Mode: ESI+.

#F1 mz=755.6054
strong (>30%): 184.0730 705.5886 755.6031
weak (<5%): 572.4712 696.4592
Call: Lipid SM 38:3;O2 (C43H83N2O6P, [M+H]+); chains and positions are not fixed. Confidence 0.92. tR 376 s.
Peak assignments: 755.6031 C43H84N2O6P+ (precursor) | 705.5886 C39H82N2O6P+ | 184.0730 C5H15NO4P+

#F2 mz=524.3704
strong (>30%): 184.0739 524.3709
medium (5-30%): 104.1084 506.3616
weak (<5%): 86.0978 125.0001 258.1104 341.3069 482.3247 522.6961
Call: C26H54NO7P, seen as [M+H]+: LPC 18:0. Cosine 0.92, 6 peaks. tR 153 s.
Peak assignments: 524.3709 C26H55NO7P+ (precursor) | 506.3616 C26H53NO6P+ | 184.0739 C5H15NO4P+ | 125.0001 C2H6O4P+

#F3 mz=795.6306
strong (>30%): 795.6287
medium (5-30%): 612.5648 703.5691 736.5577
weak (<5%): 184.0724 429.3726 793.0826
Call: Ion C44H89N2NaO6P+, likely [M+Na]+ of C44H89N2O6P; structure open. Confidence 0.92. tR 470 s.
Peak assignments: 795.6287 C44H89N2NaO6P+ (precursor) | 736.5577 C41H80NNaO6P+ | 703.5691 C37H81N2NaO6P+

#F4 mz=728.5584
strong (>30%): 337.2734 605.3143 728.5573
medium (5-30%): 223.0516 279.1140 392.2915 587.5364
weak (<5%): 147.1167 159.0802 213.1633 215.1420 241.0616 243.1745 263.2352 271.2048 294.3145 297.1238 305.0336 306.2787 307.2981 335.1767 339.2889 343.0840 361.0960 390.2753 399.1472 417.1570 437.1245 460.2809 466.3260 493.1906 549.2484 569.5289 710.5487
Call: Ion C41H79NO7P+, likely [M+H]+ of C41H78NO7P; structure open. Likely class: Glycerophospholipids. Confidence 0.99. tR 447 s.
Peak assignments: 728.5573 C41H79NO7P+ (precursor) | 587.5364 C39H71O3+ | 460.2809 C23H43NO6P+ | 392.2915 C20H43NO4P+ | 339.2889 C21H39O3+ | 337.2734 C21H37O3+ | 307.2981 C21H39O+ | 297.1238 C15H22O4P+ | 279.1140 C15H20O3P+ | 271.2048 C19H27O+ | 241.0616 C11H14O4P+ | 223.0516 C11H12O3P+ | 215.1420 C15H19O+

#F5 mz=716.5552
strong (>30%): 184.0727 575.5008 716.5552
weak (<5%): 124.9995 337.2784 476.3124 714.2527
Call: Level 3: PC O-32:2 | C40H78NO7P | [M+H]+. tR 399 s.
Peak assignments: 716.5552 C40H79NO7P+ (precursor) | 575.5008 C37H67O4+ | 184.0727 C5H15NO4P+

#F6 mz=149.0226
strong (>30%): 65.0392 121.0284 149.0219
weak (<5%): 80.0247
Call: Ion formula C8H5O3+; adduct and structure open. May be an in-source fragment. Confidence 0.92. tR 305 s.
Peak assignments: 149.0219 C8H5O3+ (precursor) | 121.0284 C7H5O2+ | 65.0392 C5H5+

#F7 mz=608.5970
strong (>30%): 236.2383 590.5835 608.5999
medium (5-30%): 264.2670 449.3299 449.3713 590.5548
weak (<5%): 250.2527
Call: Ion formula C39H78NO3+; adduct and structure open. Confidence 1.00. tR 499 s.
Peak assignments: 608.5999 C39H78NO3+ (precursor) | 590.5835 C39H76NO2+ | 264.2670 C18H34N+ | 236.2383 C16H30N+

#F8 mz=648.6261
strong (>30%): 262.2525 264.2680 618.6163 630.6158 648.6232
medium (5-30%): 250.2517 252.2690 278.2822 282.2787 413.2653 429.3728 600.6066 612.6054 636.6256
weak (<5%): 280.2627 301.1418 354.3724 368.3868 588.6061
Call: Lipid: Cer 42:2;O2 (C42H81NO3, [M+H]+). Only the total of carbons and double bonds is known. tR 520 s.
Peak assignments: 648.6232 C42H82NO3+ (precursor) | 630.6158 C42H80NO2+ | 618.6163 C41H80NO2+ | 612.6054 C42H78NO+ | 600.6066 C41H78NO+ | 282.2787 C18H36NO+ | 278.2822 C19H36N+ | 264.2680 C18H34N+ | 262.2525 C18H32N+ | 252.2690 C17H34N+ | 250.2517 C17H32N+

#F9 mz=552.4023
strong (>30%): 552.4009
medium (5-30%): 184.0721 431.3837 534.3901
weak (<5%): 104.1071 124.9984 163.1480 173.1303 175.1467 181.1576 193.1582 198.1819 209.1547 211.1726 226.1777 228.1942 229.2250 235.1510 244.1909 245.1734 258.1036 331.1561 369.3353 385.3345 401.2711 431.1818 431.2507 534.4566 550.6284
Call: lysophosphatidylcholine; LPC 20:0; C28H58NO7P; [M+H]+. tR 205 s.
Peak assignments: 552.4009 C28H59NO7P+ (precursor) | 534.3901 C28H57NO6P+ | 369.3353 C23H45O3+ | 245.1734 C13H25O4+ | 244.1909 C13H26NO3+ | 228.1942 C13H26NO2+ | 184.0721 C5H15NO4P+ | 181.1576 C12H21O+ | 104.1071 C5H14NO+

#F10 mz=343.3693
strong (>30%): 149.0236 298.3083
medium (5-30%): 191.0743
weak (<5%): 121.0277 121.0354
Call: No confident match or formula. tR 222 s.

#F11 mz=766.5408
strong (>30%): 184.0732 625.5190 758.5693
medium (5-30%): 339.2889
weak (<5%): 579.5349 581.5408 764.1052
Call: Ion formula C43H77NO8P+; adduct and structure open. Confidence 1.00. tR 394 s.
Peak assignments: 625.5190 C41H69O4+ | 339.2889 C21H39O3+ | 184.0732 C5H15NO4P+

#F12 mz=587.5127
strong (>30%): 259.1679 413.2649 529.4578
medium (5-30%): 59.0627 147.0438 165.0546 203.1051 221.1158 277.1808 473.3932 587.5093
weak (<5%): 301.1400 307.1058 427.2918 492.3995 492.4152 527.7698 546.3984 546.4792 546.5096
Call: Ion formula C37H67N2O3+; adduct and structure open. Another ion of the same compound would help confirm this. Confidence 0.93. tR 504 s.
Peak assignments: 587.5093 C37H67N2O3+ (precursor) | 529.4578 C35H61O3+ | 277.1808 C17H25O3+ | 259.1679 C17H23O2+ | 221.1158 C13H17O3+ | 203.1051 C13H15O2+ | 165.0546 C9H9O3+ | 147.0438 C9H7O2+

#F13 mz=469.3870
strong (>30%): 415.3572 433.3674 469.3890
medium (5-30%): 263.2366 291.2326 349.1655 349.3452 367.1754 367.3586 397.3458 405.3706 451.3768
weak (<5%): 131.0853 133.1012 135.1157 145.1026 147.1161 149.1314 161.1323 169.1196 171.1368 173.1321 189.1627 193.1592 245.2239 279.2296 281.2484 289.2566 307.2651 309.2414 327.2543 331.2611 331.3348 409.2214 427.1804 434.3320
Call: Ion formula C28H53O5+; adduct and structure open. Confidence 0.94. tR 87 s.
Peak assignments: 469.3890 C28H53O5+ (precursor) | 451.3768 C28H51O4+ | 433.3674 C28H49O3+ | 415.3572 C28H47O2+ | 405.3706 C27H49O2+ | 397.3458 C28H45O+ | 367.3586 C24H47O2+ | 349.3452 C24H45O+ | 331.3348 C24H43+ | 327.2543 C19H35O4+ | 309.2414 C19H33O3+ | 263.2366 C18H31O+ | 189.1627 C14H21+ | 161.1323 C12H17+ | 147.1161 C11H15+ | 135.1157 C10H15+ | 133.1012 C10H13+

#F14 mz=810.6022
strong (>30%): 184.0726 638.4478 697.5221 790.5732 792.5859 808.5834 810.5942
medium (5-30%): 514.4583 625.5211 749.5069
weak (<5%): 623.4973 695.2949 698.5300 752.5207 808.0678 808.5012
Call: Ion C46H85NO8P+, likely [M+H]+ of C46H84NO8P; structure open. Confidence 0.92. tR 312 s.
Peak assignments: 810.5942 C46H85NO8P+ (precursor) | 792.5859 C46H83NO7P+ | 184.0726 C5H15NO4P+

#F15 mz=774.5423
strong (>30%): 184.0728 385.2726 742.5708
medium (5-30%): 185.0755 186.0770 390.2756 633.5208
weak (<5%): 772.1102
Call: Ion formula C45H77NO7P+; adduct and structure open. Likely class: Glycerophospholipids. Confidence 0.99. tR 408 s.
Peak assignments: 390.2756 C20H41NO4P+ | 184.0728 C5H15NO4P+

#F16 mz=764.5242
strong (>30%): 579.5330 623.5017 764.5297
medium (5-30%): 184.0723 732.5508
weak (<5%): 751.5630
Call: Precursor ion composition C43H75NO8P+; no structure assigned. tR 380 s.
Peak assignments: 764.5297 C43H75NO8P+ (precursor) | 623.5017 C41H67O4+ | 579.5330 C37H71O4+ | 184.0723 C5H15NO4P+

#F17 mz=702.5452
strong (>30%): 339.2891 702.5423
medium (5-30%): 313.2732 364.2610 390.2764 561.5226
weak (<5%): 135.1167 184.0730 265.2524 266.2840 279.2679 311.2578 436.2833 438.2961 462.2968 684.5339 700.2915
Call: Ion C39H77NO7P+, likely [M+H]+ of C39H76NO7P; structure open. Confidence 1.00. tR 434 s.
Peak assignments: 702.5423 C39H77NO7P+ (precursor) | 561.5226 C37H69O3+ | 462.2968 C23H45NO6P+ | 390.2764 C20H41NO4P+ | 339.2891 C21H39O3+ | 313.2732 C19H37O3+ | 279.2679 C19H35O+

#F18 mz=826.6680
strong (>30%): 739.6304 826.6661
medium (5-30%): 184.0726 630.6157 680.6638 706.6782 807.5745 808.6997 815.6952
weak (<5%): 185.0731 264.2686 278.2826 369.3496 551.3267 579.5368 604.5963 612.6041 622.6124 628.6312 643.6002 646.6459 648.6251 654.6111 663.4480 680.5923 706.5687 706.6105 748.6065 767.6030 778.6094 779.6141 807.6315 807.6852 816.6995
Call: ether phosphatidylcholine; PC O-40:3; C48H92NO7P; [M+H]+. tR 510 s.
Peak assignments: 826.6661 C48H93NO7P+ (precursor) | 778.6094 C46H85NO6P+ | 648.6251 C42H82NO3+ | 646.6459 C43H84NO2+ | 630.6157 C42H80NO2+ | 264.2686 C18H34N+ | 184.0726 C5H15NO4P+

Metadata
Organism or sample type: Homo sapiens
Run details: material: plasma
Title: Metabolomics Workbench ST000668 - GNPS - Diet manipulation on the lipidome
